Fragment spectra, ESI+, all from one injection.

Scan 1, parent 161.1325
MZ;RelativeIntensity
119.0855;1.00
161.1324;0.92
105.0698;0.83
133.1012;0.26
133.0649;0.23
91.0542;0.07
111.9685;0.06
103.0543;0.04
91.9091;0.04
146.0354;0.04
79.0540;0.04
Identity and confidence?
Ion formula C12H17+; adduct and structure open. RT 5.0 min.
Peak assignments: 91.0542 C7H7+ loss of C5H10; 103.0543 C8H7+ loss of C4H10; 105.0698 C8H9+ loss of C4H8; 119.0855 C9H11+ loss of C3H6; 133.1012 C10H13+ loss of C2H4; 161.1324 precursor
Ranked candidates for C12H18O [M+H-H2O]+: 3% 1-ethenyl-2-methyl-5-prop-1-en-2-ylcyclohex-2-en-1-ol, C=CC1(O)CC(C(=C)C)CC=C1C; 3% CC1(C)C2CC=C(C3(O)CC3)C1C2; 3% 3-(6,6-dimethyl-2-bicyclo[3.1.1]hept-2-enyl)prop-2-en-1-ol, CC1(C)C2CC=C(C=CCO)C1C2; 3% 4,7-dimethyl-2,3,4,4a,5,6-hexahydronaphthalen-2-ol, CC1=CC2=CC(O)CC(C)C2CC1; 88% other

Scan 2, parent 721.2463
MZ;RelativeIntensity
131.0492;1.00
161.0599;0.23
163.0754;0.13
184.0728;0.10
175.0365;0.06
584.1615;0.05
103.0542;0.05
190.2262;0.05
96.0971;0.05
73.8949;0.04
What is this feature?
No annotation. RT 4.9 min.

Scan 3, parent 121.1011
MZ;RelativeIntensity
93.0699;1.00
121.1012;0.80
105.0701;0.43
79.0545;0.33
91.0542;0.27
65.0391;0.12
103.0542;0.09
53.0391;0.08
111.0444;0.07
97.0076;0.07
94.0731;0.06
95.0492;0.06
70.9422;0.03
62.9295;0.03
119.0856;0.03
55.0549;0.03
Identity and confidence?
Ion formula C9H13+; adduct and structure open. RT 4.7 min.
Peak assignments: 53.0391 C4H5+ loss of C5H8; 65.0391 C5H5+ loss of C4H8; 79.0545 C6H7+ loss of C3H6; 91.0542 C7H7+ loss of C2H6; 93.0699 C7H9+ loss of C2H4; 105.0701 C8H9+ loss of CH4; 121.1012 precursor

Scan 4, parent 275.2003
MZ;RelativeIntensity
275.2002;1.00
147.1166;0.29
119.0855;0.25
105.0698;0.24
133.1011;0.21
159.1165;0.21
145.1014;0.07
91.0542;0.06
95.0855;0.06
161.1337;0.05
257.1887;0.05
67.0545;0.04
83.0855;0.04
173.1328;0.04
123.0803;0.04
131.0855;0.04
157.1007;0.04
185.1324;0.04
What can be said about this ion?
Ion formula C18H27O2+; adduct and structure open. Likely class: Fatty Acyls. RT 5.2 min.
Peak assignments: 67.0545 C5H7+; 83.0855 C6H11+; 91.0542 C7H7+; 95.0855 C7H11+; 105.0698 C8H9+; 119.0855 C9H11+; 123.0803 C8H11O+; 131.0855 C10H11+; 133.1011 C10H13+; 145.1014 C11H13+; 147.1166 C11H15+; 157.1007 C12H13+; 159.1165 C12H15+; 173.1328 C13H17+; 185.1324 C14H17+ loss of C4H10O2; 275.2002 precursor

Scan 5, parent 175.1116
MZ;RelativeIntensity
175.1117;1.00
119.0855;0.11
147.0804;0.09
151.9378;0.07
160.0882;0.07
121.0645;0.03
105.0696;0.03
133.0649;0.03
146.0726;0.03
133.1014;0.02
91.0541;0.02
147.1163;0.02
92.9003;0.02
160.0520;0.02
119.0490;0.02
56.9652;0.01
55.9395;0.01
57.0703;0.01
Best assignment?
Ion formula C12H15O+; adduct and structure open. RT 5.0 min.
Peak assignments: 57.0703 C4H9+; 91.0541 C7H7+ loss of C5H8O; 105.0696 C8H9+ loss of C4H6O; 119.0490 C8H7O+ loss of C4H8; 119.0855 C9H11+ loss of C3H4O; 121.0645 C8H9O+ loss of C4H6; 133.0649 C9H9O+ loss of C3H6; 133.1014 C10H13+ loss of C2H2O; 146.0726 C10H10O+•; 147.0804 C10H11O+ loss of C2H4; 147.1163 C11H15+ loss of CO; 160.0882 C11H12O+•; 175.1117 precursor

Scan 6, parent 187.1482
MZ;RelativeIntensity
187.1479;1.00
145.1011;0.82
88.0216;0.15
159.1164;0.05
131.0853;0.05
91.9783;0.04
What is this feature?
Ion formula C14H19+; adduct and structure open. RT 5.3 min.
Peak assignments: 131.0853 C10H11+ loss of C4H8; 145.1011 C11H13+ loss of C3H6; 159.1164 C12H15+ loss of C2H4; 187.1479 precursor

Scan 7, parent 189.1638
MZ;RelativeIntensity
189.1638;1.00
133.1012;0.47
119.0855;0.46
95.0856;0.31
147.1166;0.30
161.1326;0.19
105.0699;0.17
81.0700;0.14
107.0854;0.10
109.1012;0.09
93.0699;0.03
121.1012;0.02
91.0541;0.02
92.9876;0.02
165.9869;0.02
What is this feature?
Ion formula C14H21+; adduct and structure open. RT 5.0 min.
Peak assignments: 81.0700 C6H9+; 91.0541 C7H7+ loss of C7H14; 93.0699 C7H9+ loss of C7H12; 95.0856 C7H11+ loss of C7H10; 105.0699 C8H9+ loss of C6H12; 107.0854 C8H11+ loss of C6H10; 109.1012 C8H13+ loss of C6H8; 119.0855 C9H11+ loss of C5H10; 121.1012 C9H13+ loss of C5H8; 133.1012 C10H13+ loss of C4H8; 147.1166 C11H15+ loss of C3H6; 161.1326 C12H17+ loss of C2H4; 189.1638 precursor

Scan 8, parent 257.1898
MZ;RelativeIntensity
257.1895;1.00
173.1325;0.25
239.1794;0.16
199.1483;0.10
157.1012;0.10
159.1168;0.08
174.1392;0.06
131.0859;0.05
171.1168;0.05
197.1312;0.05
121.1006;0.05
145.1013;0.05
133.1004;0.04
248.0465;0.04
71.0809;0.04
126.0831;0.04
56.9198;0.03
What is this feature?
Ion formula C18H25O+; adduct and structure open. RT 5.4 min.
Peak assignments: 121.1006 C9H13+; 131.0859 C10H11+; 133.1004 C10H13+; 145.1013 C11H13+; 157.1012 C12H13+; 159.1168 C12H15+ loss of C6H10O; 171.1168 C13H15+ loss of C5H10O; 173.1325 C13H17+ loss of C5H8O; 199.1483 C15H19+ loss of C3H6O; 239.1794 C18H23+ loss of H2O; 257.1895 precursor

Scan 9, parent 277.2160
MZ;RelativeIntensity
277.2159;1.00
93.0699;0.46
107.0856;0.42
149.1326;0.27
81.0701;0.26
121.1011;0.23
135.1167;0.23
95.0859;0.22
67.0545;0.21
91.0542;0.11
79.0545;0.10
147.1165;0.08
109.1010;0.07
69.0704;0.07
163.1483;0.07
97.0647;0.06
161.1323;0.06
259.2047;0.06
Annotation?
Ion formula C18H29O2+; adduct and structure open. Likely class: Fatty Acyls. RT 4.9 min.
Peak assignments: 67.0545 C5H7+; 69.0704 C5H9+; 79.0545 C6H7+; 81.0701 C6H9+; 91.0542 C7H7+; 93.0699 C7H9+; 95.0859 C7H11+; 97.0647 C6H9O+; 107.0856 C8H11+; 109.1010 C8H13+; 121.1011 C9H13+; 135.1167 C10H15+; 147.1165 C11H15+; 149.1326 C11H17+; 161.1323 C12H17+; 163.1483 C12H19+; 259.2047 C18H27O+ loss of H2O; 277.2159 precursor

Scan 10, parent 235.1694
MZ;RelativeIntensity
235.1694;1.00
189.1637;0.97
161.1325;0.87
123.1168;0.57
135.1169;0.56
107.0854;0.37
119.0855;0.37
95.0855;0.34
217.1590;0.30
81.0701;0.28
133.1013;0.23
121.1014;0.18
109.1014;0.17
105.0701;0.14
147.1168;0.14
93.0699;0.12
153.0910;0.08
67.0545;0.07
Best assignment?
Ion formula C15H23O2+; adduct and structure open. Likely class: Prenol lipids. May be an in-source fragment. RT 4.9 min.
Peak assignments: 67.0545 C5H7+; 81.0701 C6H9+; 93.0699 C7H9+; 95.0855 C7H11+; 105.0701 C8H9+; 107.0854 C8H11+; 109.1014 C8H13+; 119.0855 C9H11+; 121.1014 C9H13+; 123.1168 C9H15+; 133.1013 C10H13+; 135.1169 C10H15+; 147.1168 C11H15+ loss of C4H8O2; 153.0910 C9H13O2+ loss of C6H10; 161.1325 C12H17+ loss of C3H6O2; 189.1637 C14H21+ loss of CH2O2; 217.1590 C15H21O+ loss of H2O; 235.1694 precursor

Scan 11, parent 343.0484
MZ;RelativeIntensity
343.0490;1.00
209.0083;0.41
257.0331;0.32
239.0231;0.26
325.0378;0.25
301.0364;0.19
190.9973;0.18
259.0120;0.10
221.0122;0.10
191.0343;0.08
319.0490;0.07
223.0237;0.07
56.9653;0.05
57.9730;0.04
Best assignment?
Not annotated. RT 5.0 min.

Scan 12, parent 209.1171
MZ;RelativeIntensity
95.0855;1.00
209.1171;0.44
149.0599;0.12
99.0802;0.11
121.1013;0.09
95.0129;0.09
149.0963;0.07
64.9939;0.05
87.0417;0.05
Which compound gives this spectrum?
Ion formula C12H17O3+; adduct and structure open. RT 5.3 min.
Peak assignments: 95.0129 C5H3O2+; 95.0855 C7H11+; 99.0802 C6H11O+; 121.1013 C9H13+ loss of C3H4O3; 149.0599 C9H9O2+ loss of C3H8O; 149.0963 C10H13O+ loss of C2H4O2; 209.1171 precursor

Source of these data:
Species: Mus musculus
Mass spectrometer: Q Exactive
Strain: C57BL/6N
Time: day -1
Method: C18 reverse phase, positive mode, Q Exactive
Material: feces
Social defeat: SD
Latitude and longitude as deposited: 40.10 N, 107.25 W
Setting: chronic disruption of rhythms
Treatment: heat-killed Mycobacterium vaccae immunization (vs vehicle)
Data set: ONR Primary - Stool
Keywords: GNPS, stool, sleep, metabolomics
